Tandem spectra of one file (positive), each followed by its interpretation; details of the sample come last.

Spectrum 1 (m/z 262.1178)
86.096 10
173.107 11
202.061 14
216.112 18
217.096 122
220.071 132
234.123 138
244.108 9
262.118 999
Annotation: Putatively Imazapyr (C13H15N3O3, [M+H]+): CC(C)C1(C)N=C(c2ncccc2C(=O)O)NC1=O. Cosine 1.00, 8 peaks. It comes off at 208 s.
Annotated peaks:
  262.118: precursor
  244.108: C13H14N3O2+ (loss of H2O)
  234.123: C12H16N3O2+ (loss of CO)
  220.071: C10H10N3O3+ (loss of C3H6)
  217.096: C12H13N2O2+ (loss of CH3NO)
  216.112: C12H14N3O+ (loss of CH2O2)
  202.061: C10H8N3O2+ (loss of C3H8O)
  173.107: C11H13N2+ (loss of C2H3NO3)
  86.096: C5H12N+

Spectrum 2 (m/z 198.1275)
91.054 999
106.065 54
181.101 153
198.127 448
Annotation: The ion is C14H16N+. Class: Benzene and substituted derivatives. Estimated probability 1.00. It comes off at 224 s.
Annotated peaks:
  198.127: precursor
  181.101: C14H13+ (loss of NH3)
  106.065: C7H8N+ (loss of C7H8)
  91.054: C7H7+

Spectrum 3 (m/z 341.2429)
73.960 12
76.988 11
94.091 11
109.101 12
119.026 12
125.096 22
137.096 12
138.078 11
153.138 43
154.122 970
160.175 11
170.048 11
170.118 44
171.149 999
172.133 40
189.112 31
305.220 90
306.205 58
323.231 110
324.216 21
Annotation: C18H33N2O4+; most likely C18H32N2O4 as [M+H]+. No structure assigned. Estimated probability 0.88. It comes off at 331 s.
Annotated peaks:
  323.231: C18H31N2O3+ (loss of H2O)
  306.205: C18H28NO3+ (loss of H2O + NH3)
  305.220: C18H29N2O2+ (loss of 2 H2O)
  171.149: C9H19N2O+
  170.118: C9H16NO2+
  154.122: C9H16NO+
  153.138: C9H17N2+

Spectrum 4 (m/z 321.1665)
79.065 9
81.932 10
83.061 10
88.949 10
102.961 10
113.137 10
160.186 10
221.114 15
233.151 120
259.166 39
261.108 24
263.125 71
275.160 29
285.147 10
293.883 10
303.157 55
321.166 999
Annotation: C16H26NaO5+; most likely C16H26O5 as [M+Na]+. No structure assigned. Estimated probability 0.94. It comes off at 380 s.
Candidates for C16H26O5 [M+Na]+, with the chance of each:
  CC1CCC2(C)C(C)C(O)OC3OC4(C)CCC1C32OO4, p=20%
  CC1CCC2C(C)C(O)OC3OC4(C)CCC1C32COO4, p=5%
  CC1CCC2C(C)C(O)OC3OC4(C)CCCC1C32OO4, p=5%
  something else, p=70%
Annotated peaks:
  321.166: precursor
  275.160: C15H24NaO3+ (loss of CH2O2)
  263.125: C13H20NaO4+ (loss of C3H6O)
  261.108: C13H18NaO4+ (loss of C3H8O)
  259.166: C15H24NaO2+ (loss of CH2O3)
  233.151: C13H22NaO2+ (loss of C3H4O3)
  221.114: C11H18NaO3+

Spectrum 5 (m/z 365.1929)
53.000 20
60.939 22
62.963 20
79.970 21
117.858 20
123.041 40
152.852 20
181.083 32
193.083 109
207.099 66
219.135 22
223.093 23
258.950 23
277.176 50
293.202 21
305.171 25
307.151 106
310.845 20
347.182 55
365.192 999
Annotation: C18H30NaO6+; most likely C18H30O6 as [M+Na]+. No structure assigned. Estimated probability 0.90. It comes off at 391 s.
Annotated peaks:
  365.192: precursor
  347.182: C18H28NaO5+ (loss of H2O)
  307.151: C15H24NaO5+ (loss of C3H6O)
  305.171: C16H26NaO4+ (loss of C2H4O2)
  277.176: C15H26NaO3+ (loss of C3H4O3)
  223.093: C10H16NaO4+
  219.135: C12H20NaO2+
  207.099: C10H16NaO3+
  193.083: C9H14NaO3+
  181.083: C8H14NaO3+
  123.041: C5H8NaO2+
  53.000: CH2NaO+

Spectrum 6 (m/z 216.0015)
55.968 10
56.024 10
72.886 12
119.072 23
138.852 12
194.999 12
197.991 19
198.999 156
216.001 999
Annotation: C8H11BrNO+; most likely C8H10BrNO as [M+H]+. No structure assigned. Estimated probability 0.91. It comes off at 422 s.
Annotated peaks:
  216.001: precursor
  198.999: C8H10BrN+•
  197.991: C8H9BrN+ (loss of H2O)
  119.072: C8H9N+•

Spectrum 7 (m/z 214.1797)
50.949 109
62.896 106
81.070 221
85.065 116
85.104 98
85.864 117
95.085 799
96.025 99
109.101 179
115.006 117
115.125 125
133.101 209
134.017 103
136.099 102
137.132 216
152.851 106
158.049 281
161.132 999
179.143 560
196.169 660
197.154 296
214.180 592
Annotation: The ion is C12H24NO2+. Estimated probability 1.00. It comes off at 452 s.
Annotated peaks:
  214.180: precursor
  197.154: C12H21O2+ (loss of NH3)
  196.169: C12H22NO+ (loss of H2O)
  179.143: C12H19O+ (loss of H2O + NH3)
  161.132: C12H17+ (loss of 2 H2O + NH3)
  137.132: C10H17+ (loss of C2H7NO2)
  133.101: C10H13+ (loss of C2H11NO2)
  109.101: C8H13+
  95.085: C7H11+
  85.065: C5H9O+
  81.070: C6H9+

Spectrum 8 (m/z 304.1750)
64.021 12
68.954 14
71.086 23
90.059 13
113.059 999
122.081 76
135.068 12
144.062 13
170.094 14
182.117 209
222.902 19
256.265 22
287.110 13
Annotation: The ion is C14H26NO6+. Estimated probability 1.00. It comes off at 455 s.
Annotated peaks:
  182.117: C10H16NO2+
  113.059: C6H9O2+

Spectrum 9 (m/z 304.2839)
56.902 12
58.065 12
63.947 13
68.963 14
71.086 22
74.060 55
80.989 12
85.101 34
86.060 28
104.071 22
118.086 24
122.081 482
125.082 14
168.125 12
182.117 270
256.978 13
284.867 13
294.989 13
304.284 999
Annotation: The ion is C17H38NO3+. Estimated probability 0.95. It comes off at 472 s.
Candidates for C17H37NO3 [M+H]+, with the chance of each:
  N,N-bis(2-hydroxyethyl)tridecan-1-amine oxide, CCCCCCCCCCCCC[N+]([O-])(CCO)CCO, p=39%
  something else, p=61%
Annotated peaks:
  304.284: precursor
  122.081: C4H12NO3+
  118.086: C5H12NO2+
  104.071: C4H10NO2+
  86.060: C4H8NO+
  85.101: C6H13+
  74.060: C3H8NO+
  71.086: C5H11+

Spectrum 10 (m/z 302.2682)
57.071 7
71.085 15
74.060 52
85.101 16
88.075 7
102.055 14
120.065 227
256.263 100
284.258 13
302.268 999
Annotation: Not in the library, but it fragments like a known compound (CCCCCCCCC(C)NC(C(=O)O)C(C)O) offset by +42.0470 = +C3H6. Ion C17H36NO3+, neutral C17H35NO3. The link is tentative. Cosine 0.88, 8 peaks. It comes off at 478 s.
Annotated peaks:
  302.268: precursor
  284.258: C17H34NO2+ (loss of H2O)
  256.263: C16H34NO+ (loss of CH2O2)
  120.065: C4H10NO3+
  102.055: C4H8NO2+
  85.101: C6H13+
  74.060: C3H8NO+
  71.085: C5H11+
  57.071: C4H9+

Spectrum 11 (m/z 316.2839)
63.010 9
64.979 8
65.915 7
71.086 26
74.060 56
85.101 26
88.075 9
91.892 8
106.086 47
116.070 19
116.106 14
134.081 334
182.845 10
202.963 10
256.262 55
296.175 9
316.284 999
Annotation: C18H38NO3+; most likely C18H37NO3 as [M+H]+. No structure assigned. Estimated probability 0.74. It comes off at 498 s.
Annotated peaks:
  316.284: precursor
  256.262: C16H34NO+ (loss of C2H4O2)
  134.081: C5H12NO3+
  116.106: C6H14NO+
  116.070: C5H10NO2+
  106.086: C4H12NO2+
  85.101: C6H13+
  74.060: C3H8NO+
  71.086: C5H11+

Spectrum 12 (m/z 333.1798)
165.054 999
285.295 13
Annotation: C18H24N2O4, seen as [M+H]+; assigned to Isoxaben, CCC(C)(CC)c1cc(NC(=O)c2c(OC)cccc2OC)on1. Class: Benzene and substituted derivatives. Estimated probability 0.97. It comes off at 521 s.
Candidates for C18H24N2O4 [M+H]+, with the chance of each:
  Isoxaben, CCC(C)(CC)c1cc(NC(=O)c2c(OC)cccc2OC)on1, p=97%
  something else, p=3%
Annotated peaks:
  165.054: C9H9O3+ (piece *C(=O)c1c(OC)cccc1OC)

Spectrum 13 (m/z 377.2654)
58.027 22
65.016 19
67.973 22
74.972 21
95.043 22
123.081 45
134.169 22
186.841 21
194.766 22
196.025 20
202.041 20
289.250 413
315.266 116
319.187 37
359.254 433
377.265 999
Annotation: C21H38NaO4+; most likely C21H38O4 as [M+Na]+. No structure assigned. Estimated probability 0.96. It comes off at 570 s.
Candidates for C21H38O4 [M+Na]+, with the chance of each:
  Rioprostil, CCCCC(C)(O)CC=CC1C(O)CC(=O)C1CCCCCCCO, p=12%
  CCCCC(CC)CC(C)=CC1(CC)CC(CC)C(CC(=O)O)OO1, p=6%
  something else, p=82%
Annotated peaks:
  377.265: precursor
  359.254: C21H36NaO3+ (loss of H2O)
  319.187: C17H28NaO4+ (loss of C4H10)
  289.250: C18H34NaO+ (loss of C3H4O3)
  123.081: C8H11O+

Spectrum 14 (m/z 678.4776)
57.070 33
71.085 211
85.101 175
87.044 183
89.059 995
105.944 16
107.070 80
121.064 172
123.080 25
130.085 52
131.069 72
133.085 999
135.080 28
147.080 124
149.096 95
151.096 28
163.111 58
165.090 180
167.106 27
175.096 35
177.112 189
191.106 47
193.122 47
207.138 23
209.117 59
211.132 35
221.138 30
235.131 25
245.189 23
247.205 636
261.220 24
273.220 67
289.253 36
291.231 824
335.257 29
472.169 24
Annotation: The ion is C35H68NO11+. Estimated probability 0.99. It comes off at 592 s.
Annotated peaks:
  291.231: C19H31O2+
  273.220: C19H29O+
  247.205: C17H27O+
  209.117: C12H17O3+
  193.122: C12H17O2+
  191.106: C12H15O2+
  177.112: C8H17O4+
  165.090: C10H13O2+
  163.111: C11H15O+
  149.096: C10H13O+
  147.080: C10H11O+
  133.085: C6H13O3+
  131.069: C6H11O3+
  121.064: C8H9O+
  107.070: C4H11O3+
  89.059: C4H9O2+
  87.044: C4H7O2+
  85.101: C6H13+
  71.085: C5H11+

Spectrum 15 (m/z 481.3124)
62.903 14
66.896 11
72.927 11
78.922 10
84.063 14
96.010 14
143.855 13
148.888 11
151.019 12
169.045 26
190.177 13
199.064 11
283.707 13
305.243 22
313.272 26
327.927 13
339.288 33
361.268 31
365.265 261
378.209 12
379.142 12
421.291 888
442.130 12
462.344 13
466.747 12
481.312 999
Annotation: C25H46NaO7+; most likely C25H46O7 as [M+Na]+. No structure assigned. Class: Fatty Acyls. Estimated probability 0.98. It comes off at 633 s.
Candidates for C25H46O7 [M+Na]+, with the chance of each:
  CCCCCCCCCCCCCCCC(CC(=O)OC(CO)COC(C)=O)OC(C)=O, p=10%
  something else, p=90%
Annotated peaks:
  481.312: precursor
  421.291: C23H42NaO5+ (loss of C2H4O2)
  365.265: C20H38NaO4+

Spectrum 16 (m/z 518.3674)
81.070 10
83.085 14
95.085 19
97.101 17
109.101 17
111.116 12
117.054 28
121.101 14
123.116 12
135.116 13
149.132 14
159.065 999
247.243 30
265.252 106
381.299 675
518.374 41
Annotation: C27H52NO8+; most likely C27H48O8 as [M+NH4]+. No structure assigned. Estimated probability 1.00. It comes off at 651 s.
Candidates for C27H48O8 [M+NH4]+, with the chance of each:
  2,3-diacetyloxypropyl 12-acetyloxyoctadecanoate, CCCCCCC(CCCCCCCCCCC(=O)OCC(COC(C)=O)OC(C)=O)OC(C)=O, p=45%
  1,3-diacetyloxypropan-2-yl 12-acetyloxyoctadecanoate, CCCCCCC(CCCCCCCCCCC(=O)OC(COC(C)=O)COC(C)=O)OC(C)=O, p=7%
  CCCCCCCC(CCCCCCCCCC(=O)OCC(COC(C)=O)OC(C)=O)OC(C)=O, p=6%
  2,3-diacetyloxypropyl 9-acetyloxyoctadecanoate, CCCCCCCCCC(CCCCCCCC(=O)OCC(COC(C)=O)OC(C)=O)OC(C)=O, p=4%
  1,3-diacetyloxypropan-2-yl 10-acetyloxyoctadecanoate, CCCCCCCCC(CCCCCCCCC(=O)OC(COC(C)=O)COC(C)=O)OC(C)=O, p=3%
  something else, p=35%
Annotated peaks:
  381.299: C23H41O4+
  265.252: C18H33O+
  159.065: C7H11O4+

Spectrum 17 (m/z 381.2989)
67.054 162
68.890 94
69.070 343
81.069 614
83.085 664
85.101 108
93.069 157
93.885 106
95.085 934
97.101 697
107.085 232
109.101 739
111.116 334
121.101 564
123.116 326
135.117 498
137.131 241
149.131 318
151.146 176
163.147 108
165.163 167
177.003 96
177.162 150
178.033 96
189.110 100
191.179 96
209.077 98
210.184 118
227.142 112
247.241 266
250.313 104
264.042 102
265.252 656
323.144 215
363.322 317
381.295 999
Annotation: The ion is C23H41O4+. Class: Glycerolipids. Estimated probability 1.00. It comes off at 651 s.
Annotated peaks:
  381.295: precursor
  265.252: C18H33O+
  247.241: C18H31+
  191.179: C14H23+
  177.162: C13H21+
  165.163: C12H21+
  163.147: C12H19+
  149.131: C11H17+
  135.117: C10H15+
  123.116: C9H15+
  121.101: C9H13+
  111.116: C8H15+
  109.101: C8H13+
  107.085: C8H11+
  97.101: C7H13+
  95.085: C7H11+
  93.069: C7H9+
  85.101: C6H13+
  83.085: C6H11+
  81.069: C6H9+
  69.070: C5H9+
  67.054: C5H7+

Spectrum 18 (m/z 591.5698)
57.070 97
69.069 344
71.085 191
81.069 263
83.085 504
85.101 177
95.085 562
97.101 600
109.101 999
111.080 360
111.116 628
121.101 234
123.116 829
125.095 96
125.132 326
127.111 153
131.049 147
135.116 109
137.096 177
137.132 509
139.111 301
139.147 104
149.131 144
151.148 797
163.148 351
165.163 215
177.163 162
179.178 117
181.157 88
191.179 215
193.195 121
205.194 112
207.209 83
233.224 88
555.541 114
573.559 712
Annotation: Best ion formula, uncertain: C39H75O3+. Estimated probability 0.70. It comes off at 657 s.
Annotated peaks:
  573.559: C39H73O2+ (loss of H2O)
  207.209: C15H27+
  205.194: C15H25+
  193.195: C14H25+
  191.179: C14H23+
  181.157: C12H21O+
  179.178: C13H23+
  177.163: C13H21+
  165.163: C12H21+
  163.148: C12H19+
  151.148: C11H19+
  149.131: C11H17+
  139.147: C10H19+
  139.111: C9H15O+
  137.132: C10H17+
  137.096: C9H13O+
  135.116: C10H15+
  127.111: C8H15O+
  125.132: C9H17+
  125.095: C8H13O+
  123.116: C9H15+
  121.101: C9H13+
  111.116: C8H15+
  111.080: C7H11O+
  109.101: C8H13+
  97.101: C7H13+
  95.085: C7H11+
  85.101: C6H13+
  83.085: C6H11+
  81.069: C6H9+
  71.085: C5H11+
  69.069: C5H9+
  57.070: C4H9+

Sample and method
Instrument: LTQ Orbitrap Elite
Material: sea spray aerosol on filter
Run type: standard
Dataset: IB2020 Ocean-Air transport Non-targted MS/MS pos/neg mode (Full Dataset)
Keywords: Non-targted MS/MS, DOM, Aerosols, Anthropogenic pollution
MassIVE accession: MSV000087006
